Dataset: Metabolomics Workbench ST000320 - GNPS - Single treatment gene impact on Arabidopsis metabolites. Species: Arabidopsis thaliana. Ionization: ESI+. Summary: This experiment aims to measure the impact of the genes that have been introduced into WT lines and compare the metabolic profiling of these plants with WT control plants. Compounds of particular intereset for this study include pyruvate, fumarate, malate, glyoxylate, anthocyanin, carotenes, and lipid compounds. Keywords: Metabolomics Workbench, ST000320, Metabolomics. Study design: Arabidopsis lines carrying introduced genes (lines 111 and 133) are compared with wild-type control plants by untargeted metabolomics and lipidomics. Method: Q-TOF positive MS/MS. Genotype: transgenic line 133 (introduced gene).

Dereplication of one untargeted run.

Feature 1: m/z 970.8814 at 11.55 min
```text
59.063: 0.13
601.519: 0.96 [C39H69O4+]
615.536: 0.16 [C40H71O4+]
629.545: 0.51
643.563: 0.65 [C42H75O4+]
645.586: 0.15
657.602: 0.08 [C40H81O6+]
659.601: 0.07
671.595: 0.81 [C44H79O4+]
673.610: 1.00 [C44H81O4+]
674.621: 0.16 [C44H82O4+•]
686.620: 0.07
953.849: 0.13 [C62H113O6+ (loss of NH3)]
970.879: 0.59 [C62H116NO6+ (precursor)]
```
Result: Level 3: TG 59:4 | C62H112O6 | [M+NH4]+.

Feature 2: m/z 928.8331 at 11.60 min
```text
95.083: 0.15
173.133: 0.15
199.167: 0.14
599.500: 0.47 [C39H67O4+]
600.495: 0.22 [C38H66NO4+]
601.518: 0.72 [C39H69O4+]
629.557: 0.83
630.546: 0.24 [C40H72NO4+]
631.564: 1.00 [C41H75O4+]
632.568: 0.35
633.602: 0.20
655.561: 0.13
910.805: 0.15
911.809: 0.25
```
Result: Composition C59H110NO6+; not identified further. Class: Glycerolipids.

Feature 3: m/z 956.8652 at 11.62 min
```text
81.069: 0.06 [C6H9+]
109.100: 0.09 [C8H13+]
261.216: 0.06
599.511: 0.12
601.538: 0.06 [C36H73O6+]
627.531: 0.13 [C41H71O4+]
629.552: 1.00 [C41H73O4+]
631.566: 0.14 [C41H75O4+]
657.581: 0.08 [C43H77O4+]
659.593: 0.40
660.604: 0.05
661.599: 0.12
939.840: 0.14 [C61H111O6+ (loss of NH3)]
956.861: 0.40 [C61H114NO6+ (precursor)]
```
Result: Level 3: TG 58:4 | C61H110O6 | [M+NH4]+.

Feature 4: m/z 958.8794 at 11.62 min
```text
603.526: 0.06
631.566: 1.00 [C41H75O4+]
632.570: 0.07
659.599: 0.36 [C43H79O4+]
958.876: 0.11 [C61H116NO6+ (precursor)]
```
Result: [M+NH4]+ of TG 58:3, C61H112O6 (rule-based lipid annotation). Sum composition; the individual chains are not resolved.

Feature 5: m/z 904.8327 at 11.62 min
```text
575.505: 0.45
577.511: 0.58
603.530: 0.86
604.532: 0.18
605.550: 1.00 [C39H73O4+]
606.558: 0.08
607.573: 0.62
629.536: 0.10
630.533: 0.07
631.569: 0.86
878.995: 0.08
886.797: 0.08
887.818: 0.09
904.821: 0.34 [C57H110NO6+ (precursor)]
```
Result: Level 3: TG 54:2 | C57H106O6 | [M+NH4]+.

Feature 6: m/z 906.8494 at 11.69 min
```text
577.518: 0.96 [C37H69O4+]
605.551: 0.98 [C39H73O4+]
605.697: 0.04 [C43H89+]
607.561: 1.00
608.560: 0.07 [C38H74NO4+]
633.581: 0.79 [C41H77O4+]
634.579: 0.09
906.850: 0.09 [C57H112NO6+ (precursor)]
```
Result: Lipid: TG 54:1 (C57H108O6, [M+NH4]+).

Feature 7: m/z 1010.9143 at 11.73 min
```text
69.049: 0.08
109.103: 0.07
263.232: 0.06
599.503: 0.49 [C39H67O4+]
627.531: 0.40 [C41H71O4+]
655.560: 0.07
683.605: 0.19
685.607: 0.12
711.630: 0.06 [C47H83O4+]
713.644: 1.00 [C47H85O4+]
713.816: 0.05
715.664: 0.18
993.878: 0.37 [C65H117O6+ (loss of NH3)]
1010.912: 0.59 [C65H120NO6+ (precursor)]
```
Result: [M+NH4]+ of TG 62:5, C65H116O6 (rule-based lipid annotation).

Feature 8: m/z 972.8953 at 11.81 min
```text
59.062: 0.10
263.240: 0.08
575.503: 0.16 [C37H67O4+]
603.536: 0.44 [C39H71O4+]
631.566: 0.12 [C41H75O4+]
645.582: 0.49 [C42H77O4+]
657.576: 0.06
673.612: 1.00 [C44H81O4+]
674.613: 0.09
675.624: 0.37 [C44H83O4+]
685.605: 0.06
699.627: 0.35 [C46H83O4+]
955.865: 0.07 [C62H115O6+ (loss of NH3)]
972.901: 0.33 [C62H118NO6+ (precursor)]
```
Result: Level 3: TG 59:3 | C62H114O6 | [M+NH4]+.

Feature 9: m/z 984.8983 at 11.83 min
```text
55.053: 0.07
147.115: 0.07
261.224: 0.07
599.502: 1.00 [C39H67O4+]
627.520: 0.23 [C40H69NO4+•]
629.553: 0.15
657.584: 0.22
685.614: 0.17 [C45H81O4+]
687.629: 0.96 [C45H83O4+]
688.623: 0.09 [C44H82NO4+]
689.642: 0.36 [C45H85O4+]
967.857: 0.17
968.869: 0.08
984.893: 0.62 [C63H118NO6+ (precursor)]
```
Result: Composition C63H118NO6+; not identified further. Class: Glycerolipids.

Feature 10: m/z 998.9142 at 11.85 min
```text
261.216: 0.12
263.231: 0.14
599.498: 0.29
601.523: 0.56
627.539: 0.14
629.549: 0.39 [C41H73O4+]
671.598: 0.64 [C44H79O4+]
673.610: 0.12 [C44H81O4+]
699.633: 0.39
701.648: 1.00
701.749: 0.13 [C49H97O+]
703.657: 0.12 [C46H87O4+]
981.875: 0.30
998.918: 0.48 [C64H120NO6+ (precursor)]
```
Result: Composition C64H120NO6+; not identified further. Class: Glycerolipids.

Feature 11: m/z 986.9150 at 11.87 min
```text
603.531: 0.12 [C39H71O4+]
631.566: 0.73 [C41H75O4+]
632.569: 0.05
659.598: 1.00 [C43H79O4+]
660.604: 0.06
687.629: 0.77 [C45H83O4+]
688.634: 0.06
986.912: 0.32 [C63H120NO6+ (precursor)]
```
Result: triacylglycerol; TG 60:3; C63H116O6; [M+NH4]+.

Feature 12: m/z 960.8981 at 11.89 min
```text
577.522: 0.06
603.526: 0.12
605.553: 0.14
631.564: 0.80 [C41H75O4+]
632.557: 0.08 [C40H74NO4+]
633.582: 1.00 [C41H77O4+]
634.578: 0.06 [C40H76NO4+]
659.596: 0.21 [C43H79O4+]
661.612: 0.87 [C43H81O4+]
662.609: 0.06 [C42H80NO4+]
687.626: 0.08 [C45H83O4+]
960.887: 0.24 [C61H118NO6+ (precursor)]
```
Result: Lipid: TG 58:2 (C61H114O6, [M+NH4]+).

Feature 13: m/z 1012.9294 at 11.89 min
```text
601.514: 0.21
629.551: 1.00 [C41H73O4+]
629.714: 0.05
630.549: 0.07
657.579: 0.18 [C43H77O4+]
685.613: 0.95 [C45H81O4+]
686.620: 0.05
687.639: 0.05
713.645: 0.23 [C47H85O4+]
715.659: 0.76 [C47H87O4+]
716.679: 0.05
995.902: 0.17 [C65H119O6+ (loss of NH3)]
1012.929: 0.62 [C65H122NO6+ (precursor)]
```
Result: Lipid: TG 62:4 (C65H118O6, [M+NH4]+).

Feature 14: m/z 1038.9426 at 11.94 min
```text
69.044: 0.27
261.220: 0.11 [C18H29O+]
599.502: 0.50 [C39H67O4+]
627.535: 0.65 [C41H71O4+]
711.625: 0.36 [C47H83O4+]
713.636: 0.18
739.656: 0.09 [C49H87O4+]
741.672: 0.82 [C49H89O4+]
742.674: 0.10
743.697: 0.28
893.838: 0.09
1021.913: 0.54 [C67H121O6+ (loss of NH3)]
1022.916: 0.09
1038.943: 1.00 [C67H124NO6+ (precursor)]
```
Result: Composition C67H124NO6+; not identified further. Class: Glycerolipids.

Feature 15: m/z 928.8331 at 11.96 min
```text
261.220: 0.10 [C18H29O+]
263.228: 0.08
339.298: 0.09
394.782: 0.11
599.504: 0.19 [C39H67O4+]
600.499: 0.15 [C38H66NO4+]
601.518: 0.64 [C39H69O4+]
627.525: 0.12
629.551: 0.75 [C41H73O4+]
630.558: 0.35 [C41H74O4+•]
631.567: 1.00 [C41H75O4+]
632.568: 0.14
911.798: 0.14
928.821: 0.30 [C59H110NO6+ (precursor)]
```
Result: triacylglycerol; TG 56:4; C59H106O6; [M+NH4]+.

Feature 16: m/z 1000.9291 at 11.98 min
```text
263.240: 0.12
599.174: 0.07
601.524: 0.46
603.537: 0.38
604.531: 0.12 [C38H70NO4+]
629.547: 0.90 [C41H73O4+]
631.565: 0.26 [C41H75O4+]
673.611: 1.00 [C44H81O4+]
675.625: 0.15 [C44H83O4+]
699.631: 0.18
701.639: 0.64 [C46H85O4+]
702.638: 0.10 [C45H84NO4+]
703.661: 0.86 [C46H87O4+]
1000.927: 0.65 [C64H122NO6+ (precursor)]
```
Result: Composition C64H122NO6+; not identified further. Class: Glycerolipids.

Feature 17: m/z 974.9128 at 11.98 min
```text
575.499: 0.56
577.509: 0.09
589.500: 0.08
603.536: 0.91 [C39H71O4+]
605.554: 0.13
631.563: 0.15 [C41H75O4+]
647.594: 0.08 [C42H79O4+]
673.611: 0.22 [C44H81O4+]
675.626: 1.00 [C44H83O4+]
675.790: 0.06
677.646: 0.46
678.656: 0.06
701.648: 0.34
974.914: 0.45 [C62H120NO6+ (precursor)]
```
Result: Composition C62H120NO6+; not identified further. Class: Glycerolipids.

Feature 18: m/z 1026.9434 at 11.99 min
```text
59.060: 0.25
261.220: 0.15 [C18H29O+]
599.503: 0.13 [C39H67O4+]
601.513: 0.14
627.536: 0.21 [C41H71O4+]
629.553: 0.82
699.636: 0.88
699.748: 0.09
701.628: 0.14 [C45H83NO4+•]
727.657: 0.26 [C48H87O4+]
729.672: 1.00 [C48H89O4+]
731.684: 0.21
1009.910: 0.29 [C66H121O6+ (loss of NH3)]
1026.945: 0.83 [C66H124NO6+ (precursor)]
```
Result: Composition C66H124NO6+; not identified further. Class: Glycerolipids.

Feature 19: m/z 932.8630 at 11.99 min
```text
575.494: 0.06
577.508: 0.16
603.539: 0.80
604.544: 0.13
605.546: 0.44 [C39H73O4+]
606.536: 0.05
630.551: 0.19
631.561: 0.63
632.576: 0.28
633.579: 1.00 [C41H77O4+]
634.576: 0.16 [C40H76NO4+]
635.597: 0.35 [C41H79O4+]
659.599: 0.15
845.640: 0.11
```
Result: Level 3: TG 56:2 | C59H110O6 | [M+NH4]+.

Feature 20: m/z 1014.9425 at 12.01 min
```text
57.069: 0.05
575.490: 0.06
603.535: 0.42 [C39H71O4+]
629.548: 0.28 [C41H73O4+]
631.564: 0.60 [C41H75O4+]
659.592: 0.16
685.606: 0.07
687.626: 1.00 [C45H83O4+]
713.646: 0.06
715.660: 0.90 [C47H87O4+]
716.649: 0.08
717.669: 0.40
997.918: 0.14 [C65H121O6+ (loss of NH3)]
1014.936: 0.60 [C65H124NO6+ (precursor)]
```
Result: [M+NH4]+ of TG 62:3, C65H120O6 (rule-based lipid annotation).

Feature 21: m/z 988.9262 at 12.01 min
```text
577.512: 0.08
603.529: 0.36
605.551: 0.11 [C39H73O4+]
631.565: 0.40 [C41H75O4+]
633.582: 0.13 [C41H77O4+]
659.594: 0.13 [C43H79O4+]
661.609: 0.47 [C43H81O4+]
687.620: 0.13
689.643: 1.00 [C45H85O4+]
690.639: 0.09 [C44H84NO4+]
715.655: 0.08 [C47H87O4+]
971.895: 0.05 [C63H119O6+ (loss of NH3)]
988.924: 0.28 [C63H122NO6+ (precursor)]
```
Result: [M+NH4]+ of TG 60:2, C63H118O6 (rule-based lipid annotation).

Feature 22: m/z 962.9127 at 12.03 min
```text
57.068: 0.06
577.523: 0.68
605.548: 0.43 [C39H73O4+]
606.561: 0.05
632.559: 0.04
633.577: 1.00
634.585: 0.06
661.614: 0.54 [C43H81O4+]
662.608: 0.08 [C42H80NO4+]
663.626: 0.84 [C43H83O4+]
664.638: 0.09
688.626: 0.05
689.642: 0.79 [C45H85O4+]
962.913: 0.33 [C61H120NO6+ (precursor)]
```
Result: Level 3: TG 58:1 | C61H116O6 | [M+NH4]+.

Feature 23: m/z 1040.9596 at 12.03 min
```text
45.044: 0.17
263.223: 0.13 [C17H29NO+•]
599.496: 0.18
601.513: 0.13
627.538: 0.18
629.553: 0.83
657.584: 0.18
713.648: 0.77
715.665: 0.11
741.684: 0.29
743.690: 1.00 [C49H91O4+]
745.685: 0.07
1023.941: 0.33
1040.957: 0.83 [C67H126NO6+ (precursor)]
```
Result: Composition C67H126NO6+; not identified further. Class: Glycerolipids.

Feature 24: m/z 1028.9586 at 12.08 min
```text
263.231: 0.10
601.521: 0.30 [C39H69O4+]
603.515: 0.09
629.549: 1.00 [C41H73O4+]
629.678: 0.08
630.556: 0.07
631.570: 0.08
657.602: 0.10 [C40H81O6+]
701.646: 0.80 [C46H85O4+]
729.668: 0.13
731.695: 0.73
732.702: 0.09
1011.934: 0.14
1028.961: 0.67 [C66H126NO6+ (precursor)]
```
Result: Tentative composition C66H126NO6+.

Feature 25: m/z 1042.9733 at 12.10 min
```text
601.512: 0.12
603.535: 0.15 [C39H71O4+]
629.552: 0.58
630.569: 0.08
631.569: 0.32
657.577: 0.14
687.622: 0.11
713.651: 0.09
715.657: 1.00 [C47H87O4+]
716.659: 0.08
717.686: 0.11
743.688: 0.53 [C49H91O4+]
745.706: 0.53 [C49H93O4+]
1042.975: 0.82 [C67H128NO6+ (precursor)]
```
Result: Tentative composition C67H128NO6+.

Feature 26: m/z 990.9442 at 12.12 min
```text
82.076: 0.10
577.514: 0.46
605.549: 1.00 [C39H73O4+]
605.931: 0.07
606.549: 0.18
633.583: 0.27 [C41H77O4+]
661.609: 0.16 [C43H81O4+]
663.615: 0.11
689.644: 0.98 [C45H85O4+]
690.653: 0.12
691.658: 0.78 [C45H87O4+]
692.662: 0.10
717.678: 0.39
990.942: 0.36 [C63H124NO6+ (precursor)]
```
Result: Level 3: TG 60:1 | C63H120O6 | [M+NH4]+.

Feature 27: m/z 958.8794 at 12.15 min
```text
430.351: 0.14 [C24H48NO5+]
601.524: 0.07
603.532: 0.34 [C39H71O4+]
629.548: 0.40 [C41H73O4+]
630.549: 0.33
631.565: 1.00 [C41H75O4+]
632.562: 0.13 [C40H74NO4+]
633.577: 0.06
659.600: 0.42
660.599: 0.07
661.620: 0.44
662.615: 0.07
941.861: 0.06
958.884: 0.39 [C61H116NO6+ (precursor)]
```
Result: [M+NH4]+ of TG 58:3, C61H112O6 (rule-based lipid annotation).

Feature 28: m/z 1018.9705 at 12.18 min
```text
69.069: 0.21 [C5H9+]
85.105: 0.15
265.244: 0.18
383.371: 0.21
577.526: 0.15
604.535: 0.14
605.551: 0.84 [C39H73O4+]
633.579: 0.29 [C41H77O4+]
689.642: 0.30 [C45H85O4+]
689.733: 0.18
717.672: 0.76 [C47H89O4+]
719.693: 0.96 [C47H91O4+]
745.699: 0.64
1018.967: 1.00 [C65H128NO6+ (precursor)]
```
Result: [M+NH4]+ of TG 62:1, C65H124O6 (rule-based lipid annotation).

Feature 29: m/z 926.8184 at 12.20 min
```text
95.087: 0.08
261.223: 0.07
337.292: 0.07
367.328: 0.06
597.488: 0.16 [C39H65O4+]
598.474: 0.16
599.503: 0.67 [C39H67O4+]
627.527: 0.37
628.522: 0.07
629.549: 1.00 [C41H73O4+]
630.546: 0.16 [C40H72NO4+]
631.562: 0.23 [C41H75O4+]
891.780: 0.07 [C59H103O5+ (loss of H2O + NH3)]
909.787: 0.26 [C59H105O6+ (loss of NH3)]
```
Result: [M+NH4]+ of TG 56:5, C59H104O6 (rule-based lipid annotation).

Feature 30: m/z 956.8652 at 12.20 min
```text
60.082: 0.08
81.069: 0.06 [C6H9+]
123.114: 0.14
339.291: 0.07
601.524: 0.12
627.530: 0.10
629.550: 1.00 [C41H73O4+]
630.550: 0.08
631.584: 0.08 [C38H79O6+]
657.586: 0.13
659.597: 0.40 [C43H79O4+]
938.796: 0.07
939.839: 0.12 [C61H111O6+ (loss of NH3)]
956.857: 0.19 [C61H114NO6+ (precursor)]
```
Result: triacylglycerol; TG 58:4; C61H110O6; [M+NH4]+.

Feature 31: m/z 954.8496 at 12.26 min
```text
45.042: 0.16
45.052: 0.11
79.055: 0.09
100.107: 0.15
165.158: 0.08
261.221: 0.13 [C18H29O+]
311.020: 0.13
599.517: 0.14
627.537: 1.00
629.547: 0.33 [C41H73O4+]
657.585: 0.37
659.593: 0.46 [C43H79O4+]
937.814: 0.18
937.971: 0.08
```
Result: Level 3: TG 58:5 | C61H108O6 | [M+NH4]+.

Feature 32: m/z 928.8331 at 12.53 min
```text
45.045: 0.14
81.070: 0.10 [C6H9+]
151.151: 0.13
530.856: 0.12
599.495: 0.30
601.520: 1.00 [C39H69O4+]
627.544: 0.18
629.545: 0.69
631.568: 0.78
632.572: 0.22
633.589: 0.19
807.996: 0.11
809.007: 0.11
911.804: 0.19 [C59H107O6+ (loss of NH3)]
```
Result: Lipid: TG 56:4 (C59H106O6, [M+NH4]+).
